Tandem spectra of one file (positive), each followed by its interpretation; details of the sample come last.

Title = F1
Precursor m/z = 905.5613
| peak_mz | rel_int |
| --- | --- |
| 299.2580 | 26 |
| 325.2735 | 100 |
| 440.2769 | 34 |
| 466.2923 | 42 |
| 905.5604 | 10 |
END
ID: Not annotated. Observed at 725 s.

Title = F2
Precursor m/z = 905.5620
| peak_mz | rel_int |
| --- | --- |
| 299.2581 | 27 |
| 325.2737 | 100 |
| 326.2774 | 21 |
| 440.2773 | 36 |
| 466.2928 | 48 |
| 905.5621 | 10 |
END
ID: No confident match or formula. Observed at 726 s.

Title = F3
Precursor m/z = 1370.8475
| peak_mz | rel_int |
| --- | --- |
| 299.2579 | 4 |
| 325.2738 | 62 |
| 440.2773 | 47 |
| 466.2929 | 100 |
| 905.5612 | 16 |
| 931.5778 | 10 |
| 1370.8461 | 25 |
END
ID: Unknown. Observed at 728 s.

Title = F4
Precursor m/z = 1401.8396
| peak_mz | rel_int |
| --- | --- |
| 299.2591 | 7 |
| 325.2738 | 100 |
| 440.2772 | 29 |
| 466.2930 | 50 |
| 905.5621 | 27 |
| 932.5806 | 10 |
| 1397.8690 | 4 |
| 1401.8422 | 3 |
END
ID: No confident match or formula. Observed at 728 s.

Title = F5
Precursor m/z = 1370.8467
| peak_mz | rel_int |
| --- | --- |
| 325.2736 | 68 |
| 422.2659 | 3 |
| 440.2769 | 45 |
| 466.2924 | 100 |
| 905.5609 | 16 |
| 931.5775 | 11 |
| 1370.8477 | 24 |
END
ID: No annotation. Observed at 729 s.

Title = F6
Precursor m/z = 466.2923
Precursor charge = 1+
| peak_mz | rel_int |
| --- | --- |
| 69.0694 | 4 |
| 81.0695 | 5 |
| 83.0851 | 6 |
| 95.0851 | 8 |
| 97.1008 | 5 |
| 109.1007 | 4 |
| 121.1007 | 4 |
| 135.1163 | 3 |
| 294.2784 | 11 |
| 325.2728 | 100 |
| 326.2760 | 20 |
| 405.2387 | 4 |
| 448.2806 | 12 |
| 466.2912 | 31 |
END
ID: LPE 17:1, C22H44NO7P, [M+H]+; lysophosphatidylethanolamine by its class-specific fragments. Observed at 738 s.
Annotated peaks: 81.0695 C6H9+ | 83.0851 C6H11+ | 95.0851 C7H11+ | 97.1008 C7H13+ | 121.1007 C9H13+ | 294.2784 C19H36NO+ | 325.2728 C20H37O3+ | 405.2387 C20H38O6P+ (C2H7NO lost) | 448.2806 C22H43NO6P+ (H2O lost) | 466.2912 C22H45NO7P+ (precursor)

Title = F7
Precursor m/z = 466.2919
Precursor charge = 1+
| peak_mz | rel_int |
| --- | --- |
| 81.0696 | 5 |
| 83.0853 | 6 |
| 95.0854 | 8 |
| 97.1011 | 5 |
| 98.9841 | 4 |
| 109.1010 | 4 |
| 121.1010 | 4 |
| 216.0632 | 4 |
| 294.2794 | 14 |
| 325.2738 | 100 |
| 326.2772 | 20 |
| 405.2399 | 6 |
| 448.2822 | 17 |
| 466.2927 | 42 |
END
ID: Fragments are those of a lysophosphatidylethanolamine. Mass fits LPE 17:1, C22H44NO7P, as [M+H]+. Observed at 740 s.
Annotated peaks: 81.0696 C6H9+ | 83.0853 C6H11+ | 95.0854 C7H11+ | 97.1011 C7H13+ | 98.9841 H4O4P+ | 121.1010 C9H13+ | 216.0632 C5H15NO6P+ | 294.2794 C19H36NO+ | 325.2738 C20H37O3+ | 405.2399 C20H38O6P+ (C2H7NO lost) | 448.2822 C22H43NO6P+ (H2O lost) | 466.2927 C22H45NO7P+ (precursor)

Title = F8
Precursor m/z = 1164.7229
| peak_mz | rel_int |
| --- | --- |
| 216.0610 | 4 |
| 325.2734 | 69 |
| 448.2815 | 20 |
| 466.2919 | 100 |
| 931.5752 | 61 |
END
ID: Unknown. Observed at 745 s.

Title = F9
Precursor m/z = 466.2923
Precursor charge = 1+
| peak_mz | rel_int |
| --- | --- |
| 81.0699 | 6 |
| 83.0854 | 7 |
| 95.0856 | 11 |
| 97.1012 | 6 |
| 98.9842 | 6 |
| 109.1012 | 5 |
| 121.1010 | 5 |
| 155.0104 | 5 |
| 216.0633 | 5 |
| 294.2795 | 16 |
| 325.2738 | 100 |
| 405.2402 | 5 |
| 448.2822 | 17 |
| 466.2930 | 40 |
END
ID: Lipid: LPE 17:1 (C22H44NO7P, [M+H]+). Observed at 753 s.
Annotated peaks: 81.0699 C6H9+ | 83.0854 C6H11+ | 95.0856 C7H11+ | 97.1012 C7H13+ | 98.9842 H4O4P+ | 109.1012 C8H13+ | 121.1010 C9H13+ | 155.0104 C3H8O5P+ | 216.0633 C5H15NO6P+ | 325.2738 C20H37O3+ | 405.2402 C20H38O6P+ (C2H7NO lost) | 448.2822 C22H43NO6P+ (H2O lost) | 466.2930 C22H45NO7P+ (precursor)

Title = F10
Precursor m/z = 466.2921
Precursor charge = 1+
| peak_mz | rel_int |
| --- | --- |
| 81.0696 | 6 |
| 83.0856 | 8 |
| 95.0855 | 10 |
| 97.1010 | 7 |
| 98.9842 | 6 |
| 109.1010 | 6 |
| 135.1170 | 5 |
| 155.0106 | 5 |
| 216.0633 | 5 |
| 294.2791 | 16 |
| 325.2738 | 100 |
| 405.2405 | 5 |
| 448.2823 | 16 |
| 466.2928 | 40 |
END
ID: LPE 17:1, C22H44NO7P, [M+H]+; lysophosphatidylethanolamine by its class-specific fragments. Observed at 755 s.
Annotated peaks: 81.0696 C6H9+ | 83.0856 C6H11+ | 95.0855 C7H11+ | 97.1010 C7H13+ | 98.9842 H4O4P+ | 109.1010 C8H13+ | 135.1170 C10H15+ | 155.0106 C3H8O5P+ | 216.0633 C5H15NO6P+ | 294.2791 C19H36NO+ | 325.2738 C20H37O3+ | 405.2405 C20H38O6P+ (C2H7NO lost) | 448.2823 C22H43NO6P+ (H2O lost) | 466.2928 C22H45NO7P+ (precursor)

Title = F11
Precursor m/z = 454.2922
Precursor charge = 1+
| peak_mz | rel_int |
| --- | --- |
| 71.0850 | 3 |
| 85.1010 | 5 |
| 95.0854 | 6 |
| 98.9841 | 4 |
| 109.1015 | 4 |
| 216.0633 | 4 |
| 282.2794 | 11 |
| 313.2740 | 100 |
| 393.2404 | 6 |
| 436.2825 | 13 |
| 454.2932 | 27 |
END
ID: Lipid: LPE 16:0 (C21H44NO7P, [M+H]+). Observed at 755 s.
Annotated peaks: 85.1010 C6H13+ | 95.0854 C7H11+ | 216.0633 C5H15NO6P+ | 282.2794 C18H36NO+ | 313.2740 C19H37O3+ | 393.2404 C19H38O6P+ (C2H7NO lost) | 436.2825 C21H43NO6P+ (H2O lost) | 454.2932 C21H45NO7P+ (precursor)

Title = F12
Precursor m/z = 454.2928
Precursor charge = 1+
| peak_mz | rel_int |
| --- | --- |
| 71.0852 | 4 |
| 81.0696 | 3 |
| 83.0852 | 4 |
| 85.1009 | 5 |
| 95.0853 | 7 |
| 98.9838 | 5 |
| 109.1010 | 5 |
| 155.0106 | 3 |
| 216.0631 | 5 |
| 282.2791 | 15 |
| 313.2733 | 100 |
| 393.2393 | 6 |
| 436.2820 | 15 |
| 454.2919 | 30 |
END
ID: [M+H]+ of LPE 16:0, C21H44NO7P (rule-based lipid annotation). Observed at 756 s.
Annotated peaks: 85.1009 C6H13+ | 95.0853 C7H11+ | 98.9838 H4O4P+ | 109.1010 C8H13+ | 216.0631 C5H15NO6P+ | 282.2791 C18H36NO+ | 313.2733 C19H37O3+ | 393.2393 C19H38O6P+ (C2H7NO lost) | 436.2820 C21H43NO6P+ (H2O lost) | 454.2919 C21H45NO7P+ (precursor)

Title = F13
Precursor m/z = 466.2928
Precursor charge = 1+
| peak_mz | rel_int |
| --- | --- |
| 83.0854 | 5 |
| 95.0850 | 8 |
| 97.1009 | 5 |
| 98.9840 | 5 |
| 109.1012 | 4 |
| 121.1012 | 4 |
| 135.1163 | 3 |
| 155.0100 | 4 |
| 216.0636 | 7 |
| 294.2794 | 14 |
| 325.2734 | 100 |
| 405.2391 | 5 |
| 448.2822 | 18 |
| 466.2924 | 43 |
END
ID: lysophosphatidylethanolamine; LPE 17:1; C22H44NO7P; [M+H]+. The chain is known only by its carbons and double bonds. Observed at 756 s.
Annotated peaks: 83.0854 C6H11+ | 95.0850 C7H11+ | 97.1009 C7H13+ | 98.9840 H4O4P+ | 109.1012 C8H13+ | 294.2794 C19H36NO+ | 325.2734 C20H37O3+ | 405.2391 C20H38O6P+ (C2H7NO lost) | 448.2822 C22H43NO6P+ (H2O lost) | 466.2924 C22H45NO7P+ (precursor)

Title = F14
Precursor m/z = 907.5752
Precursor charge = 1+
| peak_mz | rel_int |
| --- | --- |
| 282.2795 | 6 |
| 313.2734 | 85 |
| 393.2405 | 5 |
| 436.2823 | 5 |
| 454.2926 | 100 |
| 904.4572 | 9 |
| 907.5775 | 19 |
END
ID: Composition C42H89N2O14P2+; not identified further. Likely class: Glycerophospholipids. Observed at 758 s.
Annotated peaks: 313.2734 C19H37O3+ | 907.5775 C42H89N2O14P2+ (precursor)

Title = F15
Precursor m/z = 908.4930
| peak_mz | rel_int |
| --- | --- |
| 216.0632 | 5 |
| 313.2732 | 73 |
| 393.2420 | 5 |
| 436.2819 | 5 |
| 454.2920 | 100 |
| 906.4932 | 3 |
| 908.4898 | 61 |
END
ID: No annotation. Observed at 767 s.

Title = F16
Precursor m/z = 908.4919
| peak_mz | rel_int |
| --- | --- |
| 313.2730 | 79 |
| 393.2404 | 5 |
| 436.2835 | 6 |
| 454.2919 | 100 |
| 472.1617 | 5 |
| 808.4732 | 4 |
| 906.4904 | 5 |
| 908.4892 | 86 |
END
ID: Not annotated. Observed at 768 s.

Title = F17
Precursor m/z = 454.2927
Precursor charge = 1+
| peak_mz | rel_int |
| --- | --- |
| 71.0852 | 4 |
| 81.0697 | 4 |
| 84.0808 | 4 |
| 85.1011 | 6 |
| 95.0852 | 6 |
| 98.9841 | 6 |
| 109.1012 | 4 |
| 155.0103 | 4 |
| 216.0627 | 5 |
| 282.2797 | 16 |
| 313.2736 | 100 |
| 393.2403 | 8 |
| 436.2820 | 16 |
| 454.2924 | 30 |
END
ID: Lipid: LPE 16:0 (C21H44NO7P, [M+H]+). The spectrum gives chain length, not branching or attachment site. Possibly an in-source product of F15. Observed at 770 s.
Annotated peaks: 71.0852 C5H11+ | 84.0808 C5H10N+ | 85.1011 C6H13+ | 95.0852 C7H11+ | 98.9841 H4O4P+ | 155.0103 C3H8O5P+ | 216.0627 C5H15NO6P+ | 313.2736 C19H37O3+ | 393.2403 C19H38O6P+ (C2H7NO lost) | 436.2820 C21H43NO6P+ (H2O lost) | 454.2924 C21H45NO7P+ (precursor)

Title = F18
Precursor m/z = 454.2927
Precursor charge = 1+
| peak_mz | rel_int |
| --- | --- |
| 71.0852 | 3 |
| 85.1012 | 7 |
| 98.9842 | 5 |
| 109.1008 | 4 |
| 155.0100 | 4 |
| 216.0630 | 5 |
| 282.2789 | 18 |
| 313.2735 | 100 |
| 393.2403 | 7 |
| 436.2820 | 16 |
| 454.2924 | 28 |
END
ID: Fragments are those of a lysophosphatidylethanolamine. Mass fits LPE 16:0, C21H44NO7P, as [M+H]+. May be an in-source fragment of F16. Observed at 771 s.
Annotated peaks: 85.1012 C6H13+ | 98.9842 H4O4P+ | 109.1008 C8H13+ | 155.0100 C3H8O5P+ | 216.0630 C5H15NO6P+ | 282.2789 C18H36NO+ | 313.2735 C19H37O3+ | 393.2403 C19H38O6P+ (C2H7NO lost) | 436.2820 C21H43NO6P+ (H2O lost) | 454.2924 C21H45NO7P+ (precursor)

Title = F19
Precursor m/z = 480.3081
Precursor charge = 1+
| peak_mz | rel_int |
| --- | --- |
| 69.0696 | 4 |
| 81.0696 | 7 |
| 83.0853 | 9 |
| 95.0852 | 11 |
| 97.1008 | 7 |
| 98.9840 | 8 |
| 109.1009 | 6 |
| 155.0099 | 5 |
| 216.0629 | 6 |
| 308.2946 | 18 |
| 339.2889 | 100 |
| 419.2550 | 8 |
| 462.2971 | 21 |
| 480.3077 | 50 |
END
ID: [M+H]+ of LPE 18:1, C23H46NO7P (rule-based lipid annotation). Observed at 784 s.
Annotated peaks: 69.0696 C5H9+ | 81.0696 C6H9+ | 83.0853 C6H11+ | 95.0852 C7H11+ | 97.1008 C7H13+ | 98.9840 H4O4P+ | 109.1009 C8H13+ | 155.0099 C3H8O5P+ | 216.0629 C5H15NO6P+ | 308.2946 C20H38NO+ | 339.2889 C21H39O3+ | 419.2550 C21H40O6P+ (C2H7NO lost) | 462.2971 C23H45NO6P+ (H2O lost) | 480.3077 C23H47NO7P+ (precursor)

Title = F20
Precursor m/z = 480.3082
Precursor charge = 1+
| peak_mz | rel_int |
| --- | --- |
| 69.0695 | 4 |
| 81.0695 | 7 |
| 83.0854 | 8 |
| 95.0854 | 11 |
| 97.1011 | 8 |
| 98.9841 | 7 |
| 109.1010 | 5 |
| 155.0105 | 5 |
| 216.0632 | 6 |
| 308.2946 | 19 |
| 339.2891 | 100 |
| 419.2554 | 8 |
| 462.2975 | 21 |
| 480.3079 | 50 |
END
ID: Lipid: LPE 18:1 (C23H46NO7P, [M+H]+). Observed at 785 s.
Annotated peaks: 69.0695 C5H9+ | 81.0695 C6H9+ | 83.0854 C6H11+ | 95.0854 C7H11+ | 97.1011 C7H13+ | 98.9841 H4O4P+ | 109.1010 C8H13+ | 155.0105 C3H8O5P+ | 216.0632 C5H15NO6P+ | 308.2946 C20H38NO+ | 339.2891 C21H39O3+ | 419.2554 C21H40O6P+ (C2H7NO lost) | 462.2975 C23H45NO6P+ (H2O lost) | 480.3079 C23H47NO7P+ (precursor)

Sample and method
Sample origin: Pleionea
MS platform: impact II
This injection: medium: broth; strain: CnH1-48; extract: Lyophilized
Title: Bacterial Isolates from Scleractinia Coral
